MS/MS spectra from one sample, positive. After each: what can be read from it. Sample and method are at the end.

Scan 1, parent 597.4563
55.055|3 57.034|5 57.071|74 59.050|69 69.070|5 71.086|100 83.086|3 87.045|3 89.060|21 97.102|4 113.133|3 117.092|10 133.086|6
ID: The ion is C31H65O10+.

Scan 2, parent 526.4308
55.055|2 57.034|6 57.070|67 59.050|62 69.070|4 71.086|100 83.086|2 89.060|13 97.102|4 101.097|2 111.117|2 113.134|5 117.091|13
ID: Likely formula C27H56O8 ([M+NH4]+, ion C27H60NO8+). Class: Organooxygen compounds.
Ranked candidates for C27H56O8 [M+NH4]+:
- CCCCCCCCOCC(C)OCC(C)OCC(C)OCC(C)OCC(C)OCCOCCO (in silico) (0.15)
- CCCCCCCCCCCCCOCCOCCOCCOCCOCCOCCOCCO (0.03)
- not listed (0.82)

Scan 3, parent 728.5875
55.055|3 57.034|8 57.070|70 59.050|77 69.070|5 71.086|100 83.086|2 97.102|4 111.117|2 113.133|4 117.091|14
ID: Likely formula C38H78O11 ([M+NH4]+, ion C38H82NO11+).
Ranked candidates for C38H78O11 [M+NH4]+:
- CCCCCCCCOC(C)COC(C)COC(C)COC(C)COC(C)COC(C)COC(C)COC(C)COC(C)COC(C)CO (0.14)
- CCCCCCCCOCC(C)OCC(C)OCC(C)OCC(C)OCC(C)OCC(C)OCC(C)OCC(C)OCC(C)OCC(C)O (in silico) (0.09)
- not listed (0.77)

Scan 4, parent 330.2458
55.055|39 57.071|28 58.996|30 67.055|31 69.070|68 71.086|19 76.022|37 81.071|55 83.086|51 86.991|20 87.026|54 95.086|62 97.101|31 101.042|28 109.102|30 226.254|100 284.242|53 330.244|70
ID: Unknown.

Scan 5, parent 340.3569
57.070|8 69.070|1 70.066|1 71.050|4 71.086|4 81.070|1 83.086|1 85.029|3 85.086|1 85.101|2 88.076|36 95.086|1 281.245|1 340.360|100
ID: The ion is C22H46NO+.

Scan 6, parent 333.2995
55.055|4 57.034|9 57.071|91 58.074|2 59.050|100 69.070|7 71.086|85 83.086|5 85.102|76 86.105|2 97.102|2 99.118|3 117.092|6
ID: Likely formula C19H40O4 ([M+H]+, ion C19H41O4+).

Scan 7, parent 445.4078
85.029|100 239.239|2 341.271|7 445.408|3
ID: Unassigned.

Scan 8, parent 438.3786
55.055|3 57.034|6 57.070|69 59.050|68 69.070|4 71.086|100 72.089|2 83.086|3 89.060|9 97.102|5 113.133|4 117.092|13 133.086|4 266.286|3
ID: Likely formula C23H48O6 ([M+NH4]+, ion C23H52NO6+). Class: Organooxygen compounds.

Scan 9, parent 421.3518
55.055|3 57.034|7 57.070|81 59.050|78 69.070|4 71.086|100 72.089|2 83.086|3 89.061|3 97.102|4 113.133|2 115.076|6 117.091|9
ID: Likely formula C23H48O6 ([M+H]+, ion C23H49O6+). Class: Organooxygen compounds.
Ranked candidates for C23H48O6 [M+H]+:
- CCCCCCCCOCC(C)OCC(C)OCC(C)OCC(C)OCC(C)O (in silico) (0.08)
- CCCCCCCCOC(C)COC(C)COC(C)COC(C)COC(C)CO (0.06)
- CCCCC(CC)COCC(C)OCC(C)OCC(C)OCC(C)OCC(C)O (in silico) (0.06)
- CCCCC(CC)COC(C)COC(C)COC(C)COC(C)COC(C)CO (0.03)
- not listed (0.77)

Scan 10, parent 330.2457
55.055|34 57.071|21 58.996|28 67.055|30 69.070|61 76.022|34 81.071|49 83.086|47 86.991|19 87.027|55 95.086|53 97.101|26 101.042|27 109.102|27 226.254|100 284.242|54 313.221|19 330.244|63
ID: Not annotated.

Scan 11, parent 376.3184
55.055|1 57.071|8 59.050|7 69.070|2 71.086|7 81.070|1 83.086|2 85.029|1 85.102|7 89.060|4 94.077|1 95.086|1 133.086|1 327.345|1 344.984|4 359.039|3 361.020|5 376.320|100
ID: The ion is C22H43NNaO2+. This ion alone may not settle the call.

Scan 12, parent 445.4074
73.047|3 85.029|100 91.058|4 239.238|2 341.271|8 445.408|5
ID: No annotation.

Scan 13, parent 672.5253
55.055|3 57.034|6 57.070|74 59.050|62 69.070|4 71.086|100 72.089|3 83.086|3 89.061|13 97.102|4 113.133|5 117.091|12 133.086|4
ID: Likely formula C34H70O11 ([M+NH4]+, ion C34H74NO11+). Class: Organooxygen compounds.
Ranked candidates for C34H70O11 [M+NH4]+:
- CCCCCCCCOCC(C)OCC(C)OCC(C)OCC(C)OCC(C)OCC(C)OCCOCCOCCOCCO (in silico) (0.13)
- not listed (0.87)

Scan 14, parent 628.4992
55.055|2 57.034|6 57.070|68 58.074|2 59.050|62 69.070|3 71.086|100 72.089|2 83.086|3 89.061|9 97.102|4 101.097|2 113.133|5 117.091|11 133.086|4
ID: Likely formula C32H66O10 ([M+NH4]+, ion C32H70NO10+).
Ranked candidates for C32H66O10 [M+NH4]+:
- CCCCCCCCCCOCC(C)OCC(C)OCC(C)OCC(C)OCCOCCOCCOCCOCCO (in silico) (0.17)
- not listed (0.83)

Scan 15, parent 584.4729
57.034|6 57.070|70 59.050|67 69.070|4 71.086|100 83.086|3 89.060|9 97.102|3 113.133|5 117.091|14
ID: Likely formula C30H62O9 ([M+NH4]+, ion C30H66NO9+). Class: Organooxygen compounds.
Ranked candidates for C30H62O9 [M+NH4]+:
- CCCCCCCCOCC(C)OCC(C)OCC(C)OCC(C)OCC(C)OCC(C)OCCOCCO (in silico) (0.15)
- not listed (0.85)

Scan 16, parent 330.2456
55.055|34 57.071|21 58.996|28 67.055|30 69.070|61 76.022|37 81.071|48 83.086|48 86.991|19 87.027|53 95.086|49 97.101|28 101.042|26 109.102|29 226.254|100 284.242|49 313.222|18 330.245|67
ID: No confident match or formula.

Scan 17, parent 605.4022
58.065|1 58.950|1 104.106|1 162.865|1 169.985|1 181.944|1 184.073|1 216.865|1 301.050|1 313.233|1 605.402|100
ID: Unknown.

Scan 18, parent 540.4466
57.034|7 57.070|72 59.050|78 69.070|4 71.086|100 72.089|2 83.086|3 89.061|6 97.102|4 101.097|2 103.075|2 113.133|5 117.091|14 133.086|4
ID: Likely formula C28H58O8 ([M+NH4]+, ion C28H62NO8+). Class: Organooxygen compounds.
Ranked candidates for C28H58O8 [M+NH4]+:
- CCCCCCCCCCCCCCOCCOCCOCCOCCOCCOCCOCCO (0.30)
- CCCCCCCCCCCCOCC(C)OCC(C)OCCOCCOCCOCCOCCO (0.17)
- not listed (0.53)

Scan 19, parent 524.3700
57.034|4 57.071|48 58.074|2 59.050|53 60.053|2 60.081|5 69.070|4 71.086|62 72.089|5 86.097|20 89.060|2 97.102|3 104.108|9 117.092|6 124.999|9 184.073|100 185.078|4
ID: Level 3: LPC 18:0 | C26H54NO7P | [M+H]+.

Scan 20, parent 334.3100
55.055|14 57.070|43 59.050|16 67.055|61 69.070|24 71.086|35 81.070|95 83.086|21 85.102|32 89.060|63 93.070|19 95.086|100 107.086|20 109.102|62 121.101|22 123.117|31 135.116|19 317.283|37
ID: The ion is C22H40NO+.

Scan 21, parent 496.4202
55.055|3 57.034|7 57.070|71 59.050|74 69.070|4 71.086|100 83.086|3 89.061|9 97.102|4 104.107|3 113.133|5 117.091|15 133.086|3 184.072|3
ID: Likely formula C26H54O7 ([M+NH4]+, ion C26H58NO7+).
Ranked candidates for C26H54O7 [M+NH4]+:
- CCCCCCCCOCC(C)OCC(C)OCC(C)OCC(C)OCC(C)OCC(C)O (in silico) (0.14)
- CCCCC(CC)COCC(C)OCC(C)OCC(C)OCC(C)OCC(C)OCC(C)O (in silico) (0.06)
- CCCCCCCCOC(C)COC(C)COC(C)COC(C)COC(C)COC(C)CO (0.04)
- not listed (0.76)

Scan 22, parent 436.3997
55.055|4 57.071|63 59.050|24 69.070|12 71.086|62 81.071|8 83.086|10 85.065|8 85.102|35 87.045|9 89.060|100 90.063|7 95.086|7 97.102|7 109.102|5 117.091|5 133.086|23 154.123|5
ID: Likely formula C24H50O5 ([M+NH4]+, ion C24H54NO5+).
Ranked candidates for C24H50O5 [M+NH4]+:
- 2-[2-[2-(2-hexadecoxyethoxy)ethoxy]ethoxy]ethanol, CCCCCCCCCCCCCCCCOCCOCCOCCOCCO (0.49)
- not listed (0.51)

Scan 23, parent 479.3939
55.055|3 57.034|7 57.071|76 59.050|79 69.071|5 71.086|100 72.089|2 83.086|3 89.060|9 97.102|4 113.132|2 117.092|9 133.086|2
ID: The ion is C26H55O7+. Class: Organooxygen compounds.

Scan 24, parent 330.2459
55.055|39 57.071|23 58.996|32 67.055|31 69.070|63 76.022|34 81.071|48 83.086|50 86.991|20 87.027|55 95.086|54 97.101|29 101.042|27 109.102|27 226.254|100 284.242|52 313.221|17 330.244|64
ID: Unknown.

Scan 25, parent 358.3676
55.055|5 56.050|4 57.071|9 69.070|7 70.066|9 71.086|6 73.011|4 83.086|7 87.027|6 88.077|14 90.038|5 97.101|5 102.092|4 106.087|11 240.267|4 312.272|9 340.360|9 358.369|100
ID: Ion formula probably C22H48NO2+.

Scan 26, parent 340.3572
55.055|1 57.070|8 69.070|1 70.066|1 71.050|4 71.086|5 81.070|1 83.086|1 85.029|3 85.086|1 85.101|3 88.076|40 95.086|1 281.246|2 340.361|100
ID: Likely formula C22H45NO ([M+H]+, ion C22H46NO+).
Ranked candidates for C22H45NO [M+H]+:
- N-octadecylbutanamide, CCCCCCCCCCCCCCCCCCNC(=O)CCC (0.47)
- 2-methyl-N-octadecylpropanamide, CCCCCCCCCCCCCCCCCCNC(=O)C(C)C (0.04)
- not listed (0.49)

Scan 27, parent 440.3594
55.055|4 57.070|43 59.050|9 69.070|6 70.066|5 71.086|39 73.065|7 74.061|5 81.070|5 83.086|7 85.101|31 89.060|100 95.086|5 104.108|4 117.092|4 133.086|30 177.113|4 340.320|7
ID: Likely formula C22H46O7 ([M+NH4]+, ion C22H50NO7+). Class: Organooxygen compounds.
Ranked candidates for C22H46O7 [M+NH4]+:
- CCCCCCCCCCOCCOCCOCCOCCOCCOCCO (0.43)
- CC(C)CCCCCCCOCCOCCOCCOCCOCCOCCO (0.04)
- not listed (0.53)

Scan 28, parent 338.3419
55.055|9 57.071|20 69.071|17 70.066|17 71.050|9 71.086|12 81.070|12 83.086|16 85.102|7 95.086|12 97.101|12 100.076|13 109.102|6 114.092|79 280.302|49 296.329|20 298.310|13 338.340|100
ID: Level 3: C22H43NO | [M+H]+ | FA 22:1 amide or isomer. The chain is known only by its carbons and double bonds. Belongs to fatty acid amide.

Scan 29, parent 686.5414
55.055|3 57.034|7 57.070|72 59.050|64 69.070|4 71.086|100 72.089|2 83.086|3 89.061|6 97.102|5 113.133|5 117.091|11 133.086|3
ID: Likely formula C35H72O11 ([M+NH4]+, ion C35H76NO11+).

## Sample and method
Organism listed for the study: Rattus norvegicus
Acquired on: Thermo Q Exactive HF-X Orbitrap
Preparation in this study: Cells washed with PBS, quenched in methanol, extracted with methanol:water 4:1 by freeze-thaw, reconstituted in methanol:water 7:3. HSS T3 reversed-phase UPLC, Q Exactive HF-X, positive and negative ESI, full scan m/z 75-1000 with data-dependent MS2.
Method: positive ion mode, reversed phase HSS T3
This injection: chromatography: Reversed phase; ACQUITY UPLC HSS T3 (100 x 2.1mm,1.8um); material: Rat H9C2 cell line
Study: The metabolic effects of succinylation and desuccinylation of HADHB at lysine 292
